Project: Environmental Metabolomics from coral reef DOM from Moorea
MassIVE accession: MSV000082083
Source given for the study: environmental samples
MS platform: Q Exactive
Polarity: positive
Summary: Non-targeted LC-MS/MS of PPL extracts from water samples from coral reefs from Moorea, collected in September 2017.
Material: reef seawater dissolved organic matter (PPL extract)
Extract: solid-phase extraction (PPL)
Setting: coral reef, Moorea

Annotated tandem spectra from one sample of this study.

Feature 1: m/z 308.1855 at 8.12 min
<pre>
129.0183: 82 = C5H5O4+
151.0756: 288 = C9H11O2+
153.0912: 543 = C9H13O2+
185.0963: 108
227.1075: 98 = C15H15O2+ (C2H11NO2 lost)
227.1431: 146 = C16H19O+ (CH7NO3 lost)
245.1538: 643 = C16H21O2+ (CH5NO2 lost)
273.1486: 483 = C17H21O3+ (H2O + NH3 lost)
291.1591: 999 = C17H23O4+ (NH3 lost)
308.1862: 94 = C17H26NO4+ (precursor)
</pre>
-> The ion is C17H26NO4+. Estimated probability 1.00.

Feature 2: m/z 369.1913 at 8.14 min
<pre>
195.1170: 206 = C15H15+
197.1326: 142 = C15H17+
213.1276: 675
215.1433: 362 = C15H19O+
223.1121: 183 = C16H15O+
241.1225: 999 = C16H17O2+
259.1329: 524 = C16H19O3+
269.1173: 484 = C17H17O3+
287.1277: 795 = C17H19O4+ (C2H10O3 lost)
305.1383: 134 = C17H21O5+ (C2H8O2 lost)
</pre>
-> Ion C19H29O7+, likely [M+H]+ of C19H28O7; structure open. Estimated probability 0.98.

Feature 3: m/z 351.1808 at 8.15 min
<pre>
171.1170: 192 = C13H15+
195.1171: 234
199.1118: 179 = C14H15O+
213.1275: 748 = C15H17O+
223.1123: 192 = C16H15O+
241.1225: 999 = C16H17O2+
259.1342: 401 = C16H19O3+ (C3H8O3 lost)
269.1173: 331 = C17H17O3+ (C2H10O3 lost)
273.1487: 176 = C17H21O3+ (C2H6O3 lost)
287.1284: 504 = C17H19O4+ (C2H8O2 lost)
</pre>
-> Ion C19H27O6+, likely [M+H]+ of C19H26O6; structure open. Estimated probability 0.85.

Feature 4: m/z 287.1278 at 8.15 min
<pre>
135.0805: 469 = C9H11O+
163.0755: 513 = C10H11O2+
195.1174: 541 = C15H15+ (C2H4O4 lost)
209.1330: 525 = C16H17+ (CH2O4 lost)
213.1277: 999 = C15H17O+ (C2H2O3 lost)
223.0968: 675 = C12H15O4+ (C5H4 lost)
227.1445: 659
241.1226: 731 = C16H17O2+ (CH2O2 lost)
255.1377: 597
287.1280: 769 = C17H19O4+ (precursor)
</pre>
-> The ion is C17H19O4+. Estimated probability 0.99.

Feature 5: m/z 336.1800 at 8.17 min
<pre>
149.0599: 306 = C9H9O2+
171.1169: 300 = C13H15+
195.1170: 330 = C15H15+
199.1118: 430 = C14H15O+
213.1275: 760 = C15H17O+
241.1224: 999 = C16H17O2+ (C2H9NO3 lost)
259.1329: 310 = C16H19O3+ (C2H7NO2 lost)
269.1172: 354 = C17H17O3+ (CH9NO2 lost)
273.1485: 361 = C17H21O3+ (CH5NO2 lost)
287.1276: 464 = C17H19O4+ (CH7NO lost)
</pre>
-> Ion C18H26NO5+, likely [M+NH4]+ of C18H22O5; structure open. Estimated probability 0.99.

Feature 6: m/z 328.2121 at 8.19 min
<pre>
100.0758: 999 = C5H10NO+
109.1013: 121 = C8H13+
115.0755: 145 = C6H11O2+
119.0857: 272 = C9H11+
137.0963: 685 = C9H13O+
165.0913: 658 = C10H13O2+
197.1173: 261 = C11H17O3+
264.1595: 207 = C15H22NO3+ (C2H8O2 lost)
296.1856: 325 = C16H26NO4+ (CH4O lost)
328.2120: 247 = C17H30NO5+ (precursor)
</pre>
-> The ion is C17H30NO5+. Estimated probability 0.97.

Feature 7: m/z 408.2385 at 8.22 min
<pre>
95.0856: 666 = C7H11+
131.0856: 720
145.1013: 709
157.1013: 778 = C12H13+
171.1169: 810 = C13H15+
183.1170: 670 = C14H15+
197.1326: 730 = C15H17+
199.1118: 800 = C14H15O+
267.1743: 999 = C19H23O+
295.1690: 959 = C20H23O2+
</pre>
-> The ion is C22H34NO6+. Estimated probability 1.00.

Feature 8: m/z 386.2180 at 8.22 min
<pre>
195.1171: 379 = C15H15+
213.1276: 616
223.1126: 351 = C16H15O+
227.1073: 266
241.1227: 999 = C16H17O2+
259.1331: 709 = C16H19O3+
269.1176: 469 = C17H17O3+
287.1283: 525 = C17H19O4+ (C2H13NO3 lost)
301.1436: 377 = C18H21O4+ (CH11NO3 lost)
319.1546: 312 = C18H23O5+ (CH9NO2 lost)
</pre>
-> Ion C19H32NO7+, likely [M+NH4]+ of C19H28O7; structure open. Estimated probability 0.97.

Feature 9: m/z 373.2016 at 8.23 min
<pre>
95.0856: 624 = C7H11+
131.0857: 770
145.1013: 724
157.1014: 867 = C12H13+
171.1170: 893 = C13H15+
181.1014: 761 = C14H13+
183.1171: 639 = C14H15+
195.1170: 716 = C15H15+
199.1119: 999 = C14H15O+
373.2011: 847 = C22H29O5+ (precursor)
</pre>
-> The ion is C22H29O5+. Estimated probability 1.00.

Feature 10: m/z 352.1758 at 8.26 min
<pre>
91.0543: 380 = C7H7+
119.0856: 391 = C9H11+
141.0547: 861 = C7H9O3+
145.0649: 667 = C10H9O+
163.0755: 855 = C10H11O2+
213.1275: 999 = C15H17O+
241.1225: 747 = C16H17O2+
285.1120: 687 = C17H17O4+ (CH9NO2 lost)
303.1226: 657 = C17H19O5+ (CH7NO lost)
335.1490: 333 = C18H23O6+ (NH3 lost)
</pre>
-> Ion C18H26NO6+, likely [M+NH4]+ of C18H22O6; structure open. Estimated probability 0.99.

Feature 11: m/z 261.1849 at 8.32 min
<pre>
101.0599: 264 = C5H9O2+
105.0700: 461 = C8H9+
115.0755: 392 = C6H11O2+
119.0857: 492 = C9H11+
147.1170: 401 = C11H15+
169.1014: 255
187.1484: 322 = C14H19+ (C3H6O2 lost)
211.1485: 411 = C16H19+ (CH6O2 lost)
229.1591: 796 = C16H21O+ (CH4O lost)
261.1850: 999 = C17H25O2+ (precursor)
</pre>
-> The ion is C17H25O2+. Estimated probability 1.00.

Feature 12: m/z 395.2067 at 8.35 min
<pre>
135.0805: 326 = C9H11O+
187.1118: 336 = C13H15O+
225.1639: 449 = C17H21+
227.1797: 348 = C17H23+
253.1589: 914 = C18H21O+
271.1692: 764 = C18H23O2+
281.1535: 999 = C19H21O2+
299.1640: 701 = C19H23O3+ (C2H8O4 lost)
309.1483: 610 = C20H21O3+ (CH10O4 lost)
327.1592: 950 = C20H23O4+ (CH8O3 lost)
</pre>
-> Ion C21H31O7+, likely [M+H]+ of C21H30O7; structure open. Estimated probability 0.98.

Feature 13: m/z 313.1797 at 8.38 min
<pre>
105.0700: 203 = C8H9+
141.0911: 182 = C8H13O2+
157.1014: 167 = C12H13+
175.1120: 172 = C12H15O+
203.1069: 228 = C13H15O2+
249.1664: 169
267.1747: 291 = C19H23O+ (CH2O2 lost)
281.1381: 251
295.1691: 472 = C20H23O2+ (H2O lost)
313.1800: 999 = C20H25O3+ (precursor)
</pre>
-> The ion is C20H25O3+. Estimated probability 1.00.

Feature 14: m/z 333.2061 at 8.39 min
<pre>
105.0700: 479 = C8H9+
107.0856: 492 = C8H11+
109.1013: 462 = C8H13+
119.0856: 460 = C9H11+
131.0856: 418
145.1013: 593
157.1013: 445 = C12H13+
171.1170: 544 = C13H15+
315.1956: 617 = C20H27O3+ (H2O lost)
333.2051: 999 = C20H29O4+ (precursor)
</pre>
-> The ion is C20H29O4+. Estimated probability 1.00.

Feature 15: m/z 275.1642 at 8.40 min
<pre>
107.0856: 493 = C8H11+
119.0856: 386 = C9H11+
145.1012: 277
157.1013: 399 = C12H13+
159.1169: 999 = C12H15+
187.1482: 468 = C14H19+ (C3H4O3 lost)
197.1325: 404 = C15H17+ (C2H6O3 lost)
215.1432: 493 = C15H19O+ (C2H4O2 lost)
257.1536: 308 = C17H21O2+ (H2O lost)
275.1641: 619 = C17H23O3+ (precursor)
</pre>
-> Level 3: related to the [M+H-H2O]+ ion of 10,12-dihydroxy-9-methyl-4,13-dimethylene-6-oxatricyclo[7.4.0.0<3,7>]tridecan- 5-one, C=C1C(=O)OC2CC3(C)C(O)CC(O)C(=C)C3CC12, with +C2H4 (+28.0313 Da). (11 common, 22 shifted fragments) That gives C17H23O3+. The formula is firmer than the structure.

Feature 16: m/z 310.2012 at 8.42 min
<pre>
107.0856: 423 = C8H11+
119.0857: 358 = C9H11+
157.1014: 666 = C12H13+
159.1171: 999 = C12H15+
187.1483: 554 = C14H19+
197.1327: 514 = C15H17+
215.1434: 606 = C15H19O+ (C2H9NO3 lost)
233.1539: 340 = C15H21O2+ (C2H7NO2 lost)
257.1537: 342 = C17H21O2+ (2 H2O + NH3 lost)
275.1643: 818 = C17H23O3+ (H2O + NH3 lost)
</pre>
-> The ion is C17H28NO4+. Estimated probability 1.00.

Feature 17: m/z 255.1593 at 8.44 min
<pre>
95.0857: 50 = C7H11+
109.1014: 157 = C8H13+
135.0806: 50 = C9H11O+
137.0963: 63 = C9H13O+
139.0756: 122 = C8H11O2+
149.1328: 115 = C11H17+
151.1484: 112 = C11H19+
167.1434: 77 = C11H19O+ (C3H4O3 lost)
195.1383: 999 = C12H19O2+ (C2H4O2 lost)
255.1603: 78 = C14H23O4+ (precursor)
</pre>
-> The ion is C14H23O4+. Estimated probability 0.99.

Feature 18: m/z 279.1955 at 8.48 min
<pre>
145.1013: 243
149.0962: 289 = C10H13O+
159.1170: 183 = C12H15+
163.1119: 384 = C11H15O+
191.1068: 177 = C12H15O2+ (C5H12O lost)
201.1638: 148 = C15H21+ (C2H6O3 lost)
205.1589: 197 = C14H21O+ (C3H6O2 lost)
219.1746: 291 = C15H23O+ (C2H4O2 lost)
247.1694: 490 = C16H23O2+ (CH4O lost)
279.1955: 999 = C17H27O3+ (precursor)
</pre>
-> The ion is C17H27O3+. Estimated probability 1.00.

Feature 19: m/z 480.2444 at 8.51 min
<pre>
87.0442: 463 = C4H7O2+
101.0599: 218 = C5H9O2+
119.0704: 218 = C5H11O3+
155.0705: 999 = C8H11O3+
173.0811: 288 = C8H13O4+
187.0967: 68 = C9H15O4+
205.1073: 208 = C9H17O5+
241.1072: 93 = C12H17O5+
259.1177: 256 = C12H19O6+
291.1439: 185 = C13H23O7+
</pre>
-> Ion C21H38NO11+, likely [M+NH4]+ of C21H34O11; structure open. Class: Carboxylic acids and derivatives. Estimated probability 0.99.
Structure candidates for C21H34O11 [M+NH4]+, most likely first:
COC(=O)CC(C)OC(=O)CC(C)OC(=O)CC(C)OC(=O)CC(C)OC(=O)CC(C)O (in silico) 0.18
other 0.82

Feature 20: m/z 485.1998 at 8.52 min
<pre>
129.0184: 15 = C5H5O4+
195.0630: 136 = C8H12NaO4+
209.0788: 150 = C9H14NaO4+
213.0736: 134 = C8H14NaO5+
281.0996: 73 = C12H18NaO6+
295.1152: 367 = C13H20NaO6+
299.1100: 238 = C12H20NaO7+
381.1527: 189 = C17H26NaO8+
385.1474: 76 = C16H26NaO9+
485.1999: 999 = C21H34NaO11+ (precursor)
</pre>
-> Ion C21H34NaO11+, likely [M+Na]+ of C21H34O11; structure open. Class: Carboxylic acids and derivatives. Estimated probability 1.00.
Structure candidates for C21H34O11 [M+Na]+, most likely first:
COC(=O)CC(C)OC(=O)CC(C)OC(=O)CC(C)OC(=O)CC(C)OC(=O)CC(C)O (in silico) 0.23
other 0.77

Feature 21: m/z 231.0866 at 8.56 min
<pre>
111.0078: 64 = C5H3O3+
129.0184: 999 = C5H5O4+
139.0027: 150
157.0134: 125 = C6H5O5+ (C4H10O lost)
185.0811: 52 = C9H13O4+ (CH2O2 lost)
</pre>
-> The ion is C10H15O6+. Estimated probability 1.00.

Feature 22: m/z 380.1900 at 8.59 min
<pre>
101.0233: 74 = C4H5O3+
101.0597: 114 = C5H9O2+
129.0182: 999 = C5H5O4+
143.0339: 569 = C6H7O4+
185.0808: 883 = C9H13O4+
217.1071: 265 = C10H17O5+
</pre>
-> Ion C16H30NO9+, likely [M+NH4]+ of C16H26O9; structure open. Class: Carboxylic acids and derivatives. Estimated probability 1.00.

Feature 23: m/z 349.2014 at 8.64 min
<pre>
95.0856: 184 = C7H11+
145.1013: 204
161.0962: 368 = C11H13O+
189.0911: 999 = C12H13O2+
191.1067: 208 = C12H15O2+
201.0911: 185 = C13H13O2+
215.1070: 167 = C14H15O2+
217.1226: 165 = C14H17O2+
229.1225: 161 = C15H17O2+
285.1847: 480 = C19H25O2+ (CH2O2 + H2O lost)
</pre>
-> The ion is C20H29O5+. Estimated probability 1.00.

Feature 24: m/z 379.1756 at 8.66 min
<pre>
143.0856: 396 = C11H11+
155.0856: 343 = C12H11+
181.1012: 478 = C14H13+
195.1169: 703 = C15H15+
199.1118: 295 = C14H15O+
213.1274: 521 = C15H17O+
223.1120: 642
227.1068: 433 = C15H15O2+
241.1224: 999 = C16H17O2+
269.1172: 391 = C17H17O3+
</pre>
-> Ion C20H27O7+, likely [M+H]+ of C20H26O7; structure open. Estimated probability 0.90.
Structure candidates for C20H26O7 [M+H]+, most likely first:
COC(=O)CC1OC(=O)C=C2C3(C)CCCC(C)(C(C)=O)C3C(O)C3OC213 0.16
other 0.84

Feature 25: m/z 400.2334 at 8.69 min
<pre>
199.1482: 153 = C15H19+
227.1433: 384
229.1589: 400
245.1537: 264
255.1381: 475 = C17H19O2+
273.1485: 999 = C17H21O3+
287.1640: 139 = C18H23O3+
291.1588: 141 = C17H23O4+
305.1745: 500 = C18H25O4+ (C2H9NO3 lost)
323.1853: 257 = C18H27O5+ (C2H7NO2 lost)
</pre>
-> Ion C20H34NO7+, likely [M+NH4]+ of C20H30O7; structure open. Estimated probability 1.00.

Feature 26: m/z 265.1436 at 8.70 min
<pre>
81.0701: 141 = C6H9+
109.0649: 293 = C7H9O+
111.0805: 178 = C7H11O+
123.0805: 250 = C8H11O+
127.0755: 301 = C7H11O2+
137.0598: 999 = C8H9O2+
159.1170: 186 = C12H15+
219.1383: 246 = C14H19O2+ (CH2O2 lost)
247.1329: 333 = C15H19O3+ (H2O lost)
265.1433: 915 = C15H21O4+ (precursor)
</pre>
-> The ion is C15H21O4+. Estimated probability 1.00.

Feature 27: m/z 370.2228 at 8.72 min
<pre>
121.0649: 773 = C8H9O+
135.0805: 133 = C9H11O+
163.0756: 402 = C10H11O2+
225.1277: 114 = C16H17O+
229.1225: 96
243.1381: 243 = C16H19O2+
253.1225: 225 = C17H17O2+
271.1330: 999 = C17H19O3+ (C2H13NO3 lost)
289.1434: 801 = C17H21O4+ (C2H11NO2 lost)
321.1698: 643 = C18H25O5+ (CH7NO lost)
</pre>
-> Ion C19H32NO6+, likely [M+NH4]+ of C19H28O6; structure open. Estimated probability 0.99.

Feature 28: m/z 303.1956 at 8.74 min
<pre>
113.0962: 184 = C7H13O+
183.1170: 164 = C14H15+
191.1069: 182 = C12H15O2+
197.1328: 164 = C15H17+
225.1279: 172 = C16H17O+ (C3H10O2 lost)
229.1589: 186 = C16H21O+ (C3H6O2 lost)
243.1379: 179 = C16H19O2+ (C3H8O lost)
245.1176: 161 = C15H17O3+ (C4H10 lost)
285.1851: 250 = C19H25O2+ (H2O lost)
303.1956: 999 = C19H27O3+ (precursor)
</pre>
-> The ion is C19H27O3+. Estimated probability 0.99.

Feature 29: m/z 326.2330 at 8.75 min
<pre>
93.0700: 363 = C7H9+
115.0755: 454 = C6H11O2+
199.1484: 412 = C15H19+
213.1641: 510 = C16H21+
231.1747: 423 = C16H23O+ (C2H9NO3 lost)
241.1591: 637 = C17H21O+ (CH11NO3 lost)
259.1695: 455 = C17H23O2+ (CH9NO2 lost)
263.2007: 852 = C17H27O2+ (CH5NO2 lost)
273.1850: 999 = C18H25O2+ (2 H2O + NH3 lost)
291.1952: 785 = C18H27O3+ (H2O + NH3 lost)
</pre>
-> The ion is C18H32NO4+. Estimated probability 1.00.

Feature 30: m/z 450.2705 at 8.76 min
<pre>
101.0599: 182 = C5H9O2+
111.0442: 761 = C6H7O2+
115.0755: 190 = C6H11O2+
129.0548: 409 = C6H9O3+
143.0705: 753 = C7H11O3+
147.0654: 106 = C6H11O4+
161.0811: 494 = C7H13O4+
183.1019: 181 = C10H15O3+
201.1124: 403 = C10H17O4+
215.1283: 999 = C11H19O4+
</pre>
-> Ion C21H40NO9+, likely [M+NH4]+ of C21H36O9; structure open. Estimated probability 0.98.

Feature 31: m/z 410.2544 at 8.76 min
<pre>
81.0702: 138 = C6H9+
109.1014: 247 = C8H13+
143.0858: 127 = C11H11+
175.0757: 166 = C11H11O2+
177.0550: 211 = C10H9O3+
187.0757: 198 = C12H11O2+
241.1227: 135
269.1901: 173 = C19H25O+
297.1850: 999 = C20H25O2+
315.1956: 211 = C20H27O3+ (C2H9NO3 lost)
</pre>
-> Ion C22H36NO6+, likely [M+NH4]+ of C22H32O6; structure open. Estimated probability 0.99.

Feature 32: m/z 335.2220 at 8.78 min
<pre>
109.1014: 766 = C8H13+
131.0857: 653
133.1013: 602 = C10H13+
177.0913: 999 = C11H13O2+
197.1328: 679
215.1435: 665 = C15H19O+
243.1383: 837
271.2057: 672 = C19H27O+ (CH2O2 + H2O lost)
299.2003: 848 = C20H27O2+ (2 H2O lost)
317.2128: 644
</pre>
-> The ion is C20H31O4+. Estimated probability 1.00.

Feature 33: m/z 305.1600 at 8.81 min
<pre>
107.0856: 104 = C8H11+
129.0184: 999 = C5H5O4+
145.1013: 111
157.1014: 103 = C12H13+
185.0812: 398 = C9H13O4+
199.1484: 114
209.1328: 125
227.1434: 193
255.1382: 125
273.1485: 144
</pre>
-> Ion C14H25O7+, likely [M+H]+ of C14H24O7; structure open. Estimated probability 0.98.

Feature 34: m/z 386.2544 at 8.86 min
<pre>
199.1485: 210 = C15H19+
209.1331: 258 = C16H17+
213.1277: 217
227.1435: 538
255.1383: 346 = C17H19O2+
273.1486: 212 = C17H21O3+
287.1639: 411 = C18H23O3+ (C2H13NO3 lost)
301.1791: 206
319.1906: 290 = C19H27O4+ (CH9NO2 lost)
337.2012: 999 = C19H29O5+ (CH7NO lost)
</pre>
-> Ion C20H36NO6+, likely [M+NH4]+ of C20H32O6; structure open. Estimated probability 0.99.

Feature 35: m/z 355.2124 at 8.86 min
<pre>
93.0700: 242 = C7H9+
125.0598: 462 = C7H9O2+
185.1327: 278 = C14H17+
199.1483: 444
213.1276: 246
227.1434: 999 = C16H19O+
245.1538: 918 = C16H21O2+
255.1381: 569 = C17H19O2+
273.1486: 655 = C17H21O3+ (C2H10O3 lost)
291.1590: 319 = C17H23O4+ (C2H8O2 lost)
</pre>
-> Ion C19H31O6+, likely [M+H]+ of C19H30O6; structure open. Estimated probability 0.95.

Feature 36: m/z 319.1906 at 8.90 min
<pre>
105.0700: 625 = C8H9+
131.0857: 605
185.1327: 537 = C14H17+
195.1171: 627
209.1330: 767 = C16H17+
213.1276: 619 = C15H17O+
227.1435: 999 = C16H19O+ (C3H8O3 lost)
255.1383: 650 = C17H19O2+ (C2H8O2 lost)
287.1645: 958 = C18H23O3+ (CH4O lost)
319.1902: 901 = C19H27O4+ (precursor)
</pre>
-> The ion is C19H27O4+. Estimated probability 0.99. May be an in-source fragment of 34.

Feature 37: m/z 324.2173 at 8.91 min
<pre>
115.0755: 390 = C6H11O2+
169.1014: 184 = C13H13+
187.1120: 133
195.1171: 112 = C15H15+
197.1326: 575 = C15H17+
211.1484: 298 = C16H19+
213.1276: 149 = C15H17O+
215.1434: 208 = C15H19O+
229.1590: 999 = C16H21O+ (C2H9NO3 lost)
239.1433: 128 = C17H19O+ (CH11NO3 lost)
</pre>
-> The ion is C18H30NO4+. Estimated probability 1.00.

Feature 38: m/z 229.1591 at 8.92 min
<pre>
145.1015: 101
155.0859: 66 = C12H11+ (C4H10O lost)
169.1015: 121 = C13H13+ (C3H8O lost)
173.0965: 289 = C12H13O+ (C4H8 lost)
183.1172: 145 = C14H15+ (C2H6O lost)
187.1121: 90 = C13H15O+ (C3H6 lost)
201.1277: 373 = C14H17O+ (C2H4 lost)
211.1126: 110
211.1485: 138 = C16H19+ (H2O lost)
229.1599: 999 = C16H21O+ (precursor)
</pre>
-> The ion is C16H21O+. Estimated probability 1.00.
